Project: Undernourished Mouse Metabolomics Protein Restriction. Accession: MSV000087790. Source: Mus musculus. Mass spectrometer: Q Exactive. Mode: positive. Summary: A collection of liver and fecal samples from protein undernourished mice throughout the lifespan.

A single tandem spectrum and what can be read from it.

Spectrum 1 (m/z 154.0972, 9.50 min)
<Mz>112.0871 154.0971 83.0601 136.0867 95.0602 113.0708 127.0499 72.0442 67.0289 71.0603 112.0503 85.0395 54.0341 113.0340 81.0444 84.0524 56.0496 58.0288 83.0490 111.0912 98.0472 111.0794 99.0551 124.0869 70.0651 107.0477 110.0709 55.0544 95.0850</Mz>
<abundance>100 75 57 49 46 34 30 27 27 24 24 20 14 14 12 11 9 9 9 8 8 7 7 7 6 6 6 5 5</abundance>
<assignment>"C5H10N3+ (C2H2O lost)" "C7H12N3O+ (precursor)" "C4H7N2+ (C3H5NO lost)" "C7H10N3+ (H2O lost)" "C5H7N2+ (C2H5NO lost)" "C5H9N2O+ (C2H3N lost)" "" "C3H6NO+ (C4H6N2 lost)" "C3H3N2+ (C4H9NO lost)" "C3H7N2+ (C4H5NO lost)" "C4H6N3O+ (C3H6 lost)" "C3H5N2O+ (C4H7N lost)" "C3H4N+" "" "C4H5N2+ (C3H7NO lost)" "" "C3H6N+ (C4H6N2O lost)" "C2H4NO+ (C5H8N2 lost)" "C5H7O+ (C2H5N3 lost)" "C6H11N2+ (HNCO lost)" "" "" "C4H7N2O+ (C3H5N lost)" "C6H10N3+ (CH2O lost)" "C4H8N+ (C3H4N2O lost)" "" "C5H8N3+ (C2H4O lost)" "C4H7+ (C3H5N3O lost)" ""</assignment>
Interpretation: The ion is C7H12N3O+.
